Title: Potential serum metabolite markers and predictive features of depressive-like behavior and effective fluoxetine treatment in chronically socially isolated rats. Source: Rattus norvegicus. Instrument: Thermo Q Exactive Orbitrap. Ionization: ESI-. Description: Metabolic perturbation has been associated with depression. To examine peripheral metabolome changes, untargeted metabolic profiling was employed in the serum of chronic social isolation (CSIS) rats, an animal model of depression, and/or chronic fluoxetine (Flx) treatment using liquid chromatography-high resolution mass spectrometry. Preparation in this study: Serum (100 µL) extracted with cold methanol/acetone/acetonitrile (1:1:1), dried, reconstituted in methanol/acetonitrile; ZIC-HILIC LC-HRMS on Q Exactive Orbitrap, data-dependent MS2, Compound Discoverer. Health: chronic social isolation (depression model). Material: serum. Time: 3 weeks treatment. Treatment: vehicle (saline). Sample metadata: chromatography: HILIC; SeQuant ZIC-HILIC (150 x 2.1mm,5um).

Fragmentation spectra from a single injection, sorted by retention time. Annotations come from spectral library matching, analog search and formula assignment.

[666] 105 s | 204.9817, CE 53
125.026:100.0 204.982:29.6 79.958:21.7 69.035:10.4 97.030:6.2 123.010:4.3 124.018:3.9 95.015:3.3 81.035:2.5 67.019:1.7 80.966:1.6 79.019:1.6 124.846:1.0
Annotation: Fragments: 125.026 C6H5O3-, 97.030 C5H5O2-, 69.035 C4H5O-. C6H5O6S-; most likely C6H6O6S as [M-H]-. No structure assigned.
Candidates for C6H6O6S [M-H]-, with the chance of each: 6% Pyrogallol-2-O-sulfate, O=S(=O)(O)Oc1c(O)cccc1O; 6% 4-hydroxycatechol sulfate, O=S(=O)(O)Oc1cc(O)ccc1O; 4% Pyrogallol-1-O-sulphate, O=S(=O)(O)Oc1cccc(O)c1O; 4% (3,4-dihydroxyphenyl) hydrogen sulfate, O=S(=O)(O)Oc1ccc(O)c(O)c1 (in silico); 80% something else

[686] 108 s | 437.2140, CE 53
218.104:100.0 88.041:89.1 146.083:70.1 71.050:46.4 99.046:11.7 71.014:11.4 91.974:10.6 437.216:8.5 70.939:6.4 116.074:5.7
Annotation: Fragments: 218.104 C9H16NO5-, 146.083 C6H12NO3-, 88.041 C3H6NO2-, 71.050 C4H7O-. The ion is C18H33N2O10-.

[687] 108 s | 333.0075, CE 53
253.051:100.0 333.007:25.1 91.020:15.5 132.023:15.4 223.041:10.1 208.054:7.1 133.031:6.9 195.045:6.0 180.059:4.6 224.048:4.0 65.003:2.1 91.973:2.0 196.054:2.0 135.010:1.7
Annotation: Fragment formulas: 253.051 C15H9O4-, 195.045 C13H7O2-. C15H9O7S-; most likely C15H10O7S as [M-H]-. No structure assigned.
Candidates for C15H10O7S [M-H]-, with the chance of each: 5% [3-(4-hydroxyphenyl)-4-oxochromen-7-yl] hydrogen sulfate, O=c1c(-c2ccc(O)cc2)coc2cc(OS(=O)(=O)O)ccc12; 5% Daidzein 4'-sulfate, O=c1c(-c2ccc(OS(=O)(=O)O)cc2)coc2cc(O)ccc12; 90% something else

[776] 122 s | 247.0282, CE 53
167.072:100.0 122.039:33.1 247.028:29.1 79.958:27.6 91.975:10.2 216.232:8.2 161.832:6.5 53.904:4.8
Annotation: The ion is C9H11O6S-. Likely class: Organic sulfuric acids and derivatives.

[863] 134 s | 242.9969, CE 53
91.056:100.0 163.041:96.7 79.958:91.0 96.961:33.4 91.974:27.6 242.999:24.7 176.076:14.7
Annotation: Assigned ions: 163.041 C9H7O3-, 96.961 HO4S-, 91.056 C7H7-. C9H7O6S-; most likely C9H8O6S as [M-H]-. No structure assigned.
Candidates for C9H8O6S [M-H]-, with the chance of each: 28% 3-phenyl-2-sulfooxyprop-2-enoic acid, O=C(O)C(=Cc1ccccc1)OS(=O)(=O)O; 6% 2-oxo-3-phenyl-3-sulfopropanoic acid, O=C(O)C(=O)C(c1ccccc1)S(=O)(=O)O; 4% O=C(O)C(=O)Cc1ccc(S(=O)(=O)O)cc1 (in silico); 62% something else

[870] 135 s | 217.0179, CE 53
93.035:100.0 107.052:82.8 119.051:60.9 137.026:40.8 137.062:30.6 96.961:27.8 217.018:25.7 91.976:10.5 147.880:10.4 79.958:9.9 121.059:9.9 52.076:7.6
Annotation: Main product ions: 107.052 C7H7O-, 93.035 C6H5O-. The ion is C8H9O5S-.

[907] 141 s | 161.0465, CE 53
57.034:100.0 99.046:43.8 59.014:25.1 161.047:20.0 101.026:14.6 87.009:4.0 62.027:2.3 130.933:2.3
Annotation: The ion is C6H9O5-.

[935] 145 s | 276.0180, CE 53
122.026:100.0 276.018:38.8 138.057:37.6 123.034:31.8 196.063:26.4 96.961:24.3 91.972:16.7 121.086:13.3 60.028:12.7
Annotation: No annotation.

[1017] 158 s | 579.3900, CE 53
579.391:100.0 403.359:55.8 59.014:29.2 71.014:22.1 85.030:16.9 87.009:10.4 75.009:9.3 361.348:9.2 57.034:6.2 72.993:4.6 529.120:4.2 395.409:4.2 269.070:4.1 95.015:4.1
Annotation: C33H55O8-; most likely C33H56O8 as [M-H]-. No structure assigned.
Candidates for C33H56O8 [M-H]-, with the chance of each: 19% CCCCCCCCCCCCCCCCCCCCCc1cc(O)cc(OC2OC(C(=O)O)C(O)C(O)C2O)c1 (in silico); 81% something else

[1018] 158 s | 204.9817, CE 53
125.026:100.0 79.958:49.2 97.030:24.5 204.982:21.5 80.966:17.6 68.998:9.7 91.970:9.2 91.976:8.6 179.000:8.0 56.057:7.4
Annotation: Peaks explained: 125.026 C6H5O3-, 97.030 C5H5O2-, 80.966 HO3S-. Tentative composition C6H5O6S-.

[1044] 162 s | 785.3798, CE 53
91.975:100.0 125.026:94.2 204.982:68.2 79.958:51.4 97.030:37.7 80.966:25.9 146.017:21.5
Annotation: Unknown.

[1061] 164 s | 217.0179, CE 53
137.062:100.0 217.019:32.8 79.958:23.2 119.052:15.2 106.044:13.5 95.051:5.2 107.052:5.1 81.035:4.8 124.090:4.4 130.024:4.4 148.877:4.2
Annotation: Assigned ions: 137.062 C8H9O2-, 95.051 C6H7O-, 81.035 C5H5O-. C8H9O5S-; most likely C8H10O5S as [M-H]-. No structure assigned.
Candidates for C8H10O5S [M-H]-, with the chance of each: 44% Tyrosol 4-sulfate, O=S(=O)(O)Oc1ccc(CCO)cc1; 56% something else

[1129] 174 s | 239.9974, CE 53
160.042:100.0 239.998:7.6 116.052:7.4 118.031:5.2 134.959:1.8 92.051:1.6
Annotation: C9H6NO5S-; most likely C9H7NO5S as [M-H]-. No structure assigned.

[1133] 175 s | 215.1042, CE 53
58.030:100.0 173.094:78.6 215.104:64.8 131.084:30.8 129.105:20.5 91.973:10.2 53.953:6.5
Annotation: Peaks explained: 173.094 C7H13N2O3-, 131.084 C5H11N2O2-, 58.030 C2H4NO-. C9H16N2O4, seen as [M-H]-; assigned to 2,5-Bis(acetylamino)pentanoic acid, CC(=O)NCCCC(NC(C)=O)C(=O)O. Likely class: Carboxylic acids and derivatives.
Candidates for C9H16N2O4 [M-H]-, with the chance of each: 96% 2,5-Bis(acetylamino)pentanoic acid, CC(=O)NCCCC(NC(C)=O)C(=O)O; 4% something else

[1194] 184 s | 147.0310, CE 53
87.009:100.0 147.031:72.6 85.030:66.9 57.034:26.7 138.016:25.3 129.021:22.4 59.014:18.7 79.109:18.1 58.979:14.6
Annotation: Fragment formulas: 87.009 C3H3O3-, 85.030 C4H5O2-, 57.034 C3H5O-. The ion is C5H7O5-.

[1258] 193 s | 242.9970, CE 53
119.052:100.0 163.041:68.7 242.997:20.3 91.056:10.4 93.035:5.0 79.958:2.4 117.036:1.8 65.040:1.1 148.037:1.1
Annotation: C9H7O6S-; most likely C9H8O6S as [M-H]-. No structure assigned.
Candidates for C9H8O6S [M-H]-, with the chance of each: 20% 4-Hydroxycinnamic acid sulfate, O=C(O)C=Cc1ccc(OS(=O)(=O)O)cc1; 8% 3-(2-sulfooxyphenyl)prop-2-enoic acid, O=C(O)C=Cc1ccccc1OS(=O)(=O)O; 3% 3-Hydroxycinnamate sulfate, O=C(O)C=Cc1cccc(OS(=O)(=O)O)c1; 69% something else

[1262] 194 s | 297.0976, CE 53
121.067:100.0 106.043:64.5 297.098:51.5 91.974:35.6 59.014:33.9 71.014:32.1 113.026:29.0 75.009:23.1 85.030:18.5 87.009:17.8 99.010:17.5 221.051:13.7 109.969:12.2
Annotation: Fragment formulas: 121.067 C8H9O-, 59.014 C2H3O2-. C14H17O7-; most likely C14H18O7 as [M-H]-. No structure assigned.
Candidates for C14H18O7 [M-H]-, with the chance of each: 17% 4-ethylphenol glucuronide, CCc1ccc(OC2OC(C(=O)O)C(O)C(O)C2O)cc1; 5% 6-(3-ethylphenoxy)-3,4,5-trihydroxyoxane-2-carboxylic acid, CCc1cccc(OC2OC(C(=O)O)C(O)C(O)C2O)c1; 3% CCc1ccccc1OC1OC(C(=O)O)C(O)C(O)C1O (in silico); 75% something else

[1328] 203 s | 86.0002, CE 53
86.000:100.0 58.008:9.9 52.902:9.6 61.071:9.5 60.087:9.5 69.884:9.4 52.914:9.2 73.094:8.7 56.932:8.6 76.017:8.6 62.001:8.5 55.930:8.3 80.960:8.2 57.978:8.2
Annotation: Unknown.

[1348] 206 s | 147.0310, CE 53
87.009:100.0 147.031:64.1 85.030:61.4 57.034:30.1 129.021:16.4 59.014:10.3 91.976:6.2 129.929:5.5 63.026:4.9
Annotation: Main product ions: 87.009 C3H3O3-, 85.030 C4H5O2-, 57.034 C3H5O-. The ion is C5H7O5-.

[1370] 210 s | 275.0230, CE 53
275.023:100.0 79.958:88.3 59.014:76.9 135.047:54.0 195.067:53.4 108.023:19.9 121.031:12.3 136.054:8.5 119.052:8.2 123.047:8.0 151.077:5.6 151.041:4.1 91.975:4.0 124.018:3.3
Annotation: Assigned ions: 195.067 C10H11O4-, 151.077 C9H11O2-, 59.014 C2H3O2-. Putatively Dihydro-ferulic acid sulfate (C10H12O7S, [M-H]-): COc1cc(CCC(=O)O)ccc1OS(=O)(=O)O

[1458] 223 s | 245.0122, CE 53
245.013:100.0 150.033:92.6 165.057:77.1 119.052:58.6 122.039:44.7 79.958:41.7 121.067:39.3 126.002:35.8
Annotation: Fragment formulas: 165.057 C9H9O3-, 121.067 C8H9O-. C9H9O6S-; most likely C9H10O6S as [M-H]-. No structure assigned.
Candidates for C9H10O6S [M-H]-, with the chance of each: 13% COc1cc(C(C)=O)ccc1OS(=O)(=O)O (in silico); 5% Paeonol sulfate, COc1ccc(C(C)=O)c(OS(=O)(=O)O)c1; 82% something else

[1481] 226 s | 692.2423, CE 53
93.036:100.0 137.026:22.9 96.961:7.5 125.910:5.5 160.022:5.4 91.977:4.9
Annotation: Unknown.

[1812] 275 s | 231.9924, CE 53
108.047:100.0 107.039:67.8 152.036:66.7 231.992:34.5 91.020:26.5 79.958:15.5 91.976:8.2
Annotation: Assigned ions: 152.036 C7H6NO3-, 108.047 C6H6NO-. C7H6NO6S-; most likely C7H7NO6S as [M-H]-. No structure assigned.
Candidates for C7H7NO6S [M-H]-, with the chance of each: 6% Nc1cc(C(=O)O)ccc1OS(=O)(=O)O (in silico); 6% 3-amino-2-hydroxy-5-sulfobenzoic acid, Nc1cc(S(=O)(=O)O)cc(C(=O)O)c1O; 6% Nc1ccc(C(=O)O)cc1OS(=O)(=O)O (in silico); 82% something else

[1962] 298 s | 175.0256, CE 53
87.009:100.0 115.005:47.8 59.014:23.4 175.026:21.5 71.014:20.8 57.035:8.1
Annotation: Fragment formulas: 87.009 C3H3O3-, 71.014 C3H3O2-, 59.014 C2H3O2-, 57.035 C3H5O-. The ion is C6H7O6-.

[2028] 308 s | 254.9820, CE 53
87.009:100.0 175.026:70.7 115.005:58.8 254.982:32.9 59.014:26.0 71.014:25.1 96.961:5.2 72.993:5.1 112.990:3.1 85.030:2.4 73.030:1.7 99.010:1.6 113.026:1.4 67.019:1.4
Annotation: Assigned ions: 175.026 C6H7O6-, 87.009 C3H3O3-. C6H7O9S-; most likely C6H8O9S as [M-H]-. No structure assigned.
Candidates for C6H8O9S [M-H]-, with the chance of each: 43% ascorbic acid 2-sulfate, O=C1OC(C(O)CO)C(O)=C1OS(=O)(=O)O; 20% Ascorbic acid 3-sulfate, O=C1OC(C(O)CO)C(OS(=O)(=O)O)=C1O; 37% something else

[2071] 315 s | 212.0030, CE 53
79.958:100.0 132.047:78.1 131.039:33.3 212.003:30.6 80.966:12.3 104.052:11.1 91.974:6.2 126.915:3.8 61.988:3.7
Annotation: Peaks explained: 132.047 C8H6NO-, 80.966 HO3S-. The ion is C8H6NO4S-.

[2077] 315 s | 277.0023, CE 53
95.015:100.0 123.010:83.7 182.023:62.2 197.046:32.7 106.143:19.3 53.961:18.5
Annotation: Fragments: 197.046 C9H9O5-, 95.015 C5H3O2-. The ion is C9H9O8S-.

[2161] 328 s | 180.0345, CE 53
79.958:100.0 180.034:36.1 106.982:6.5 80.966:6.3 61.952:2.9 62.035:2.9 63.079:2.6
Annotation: C5H10NO4S-; most likely C5H11NO4S as [M-H]-. No structure assigned.
Candidates for C5H11NO4S [M-H]-, with the chance of each: 18% Acamprosate, CC(=O)NCCCS(=O)(=O)O; 10% 2-(propanoylamino)ethanesulfonic acid, CCC(=O)NCCS(=O)(=O)O; 5% 2-(2-oxopropylamino)ethanesulfonic acid, CC(=O)CNCCS(=O)(=O)O; 67% something else

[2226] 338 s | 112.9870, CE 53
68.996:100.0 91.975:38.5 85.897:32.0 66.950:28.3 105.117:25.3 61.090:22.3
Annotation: No confident match or formula.

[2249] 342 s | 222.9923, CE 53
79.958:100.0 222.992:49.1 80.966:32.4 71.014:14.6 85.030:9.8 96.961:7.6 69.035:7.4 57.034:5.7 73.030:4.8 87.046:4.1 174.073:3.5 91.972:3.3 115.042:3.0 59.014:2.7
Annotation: Assigned ions: 80.966 HO3S-, 71.014 C3H3O2-. C6H7O7S-; most likely C6H8O7S as [M-H]-. No structure assigned.

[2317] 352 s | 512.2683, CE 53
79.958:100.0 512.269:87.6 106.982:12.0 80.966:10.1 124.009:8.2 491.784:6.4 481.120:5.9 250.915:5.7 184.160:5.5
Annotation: Assigned ions: 106.982 C2H3O3S-, 80.966 HO3S-. C26H42NO7S-; most likely C26H43NO7S as [M-H]-. No structure assigned. Likely class: Steroids and steroid derivatives.
Candidates for C26H43NO7S [M-H]-, with the chance of each: 9% CC(C=CC(=O)NCCS(=O)(=O)O)C1CCC2C3C(O)C(O)C4CC(O)CCC4(C)C3CCC12C; 4% CC(CCC(=O)NCCS(=O)(=O)O)C1CCC2C3C(O)C=C4CC(O)CCC4(C)C3CC(O)C12C (in silico); 87% something else

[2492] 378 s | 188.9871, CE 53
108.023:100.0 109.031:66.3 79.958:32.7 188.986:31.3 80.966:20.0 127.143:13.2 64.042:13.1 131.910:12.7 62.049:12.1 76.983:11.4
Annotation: Fragments: 109.031 C6H5O2-, 80.966 HO3S-. The ion is C6H5O5S-.

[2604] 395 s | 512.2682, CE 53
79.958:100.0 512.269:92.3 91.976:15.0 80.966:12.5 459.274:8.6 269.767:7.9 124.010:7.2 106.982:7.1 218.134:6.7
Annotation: C26H42NO7S-; most likely C26H43NO7S as [M-H]-. No structure assigned.
Candidates for C26H43NO7S [M-H]-, with the chance of each: 9% CC(C=CC(=O)NCCS(=O)(=O)O)C1CCC2C3C(O)C(O)C4CC(O)CCC4(C)C3CCC12C; 4% CC(CCC(=O)NCCS(=O)(=O)O)C1CCC2C3C(O)C=C4CC(O)CCC4(C)C3CC(O)C12C (in silico); 87% something else
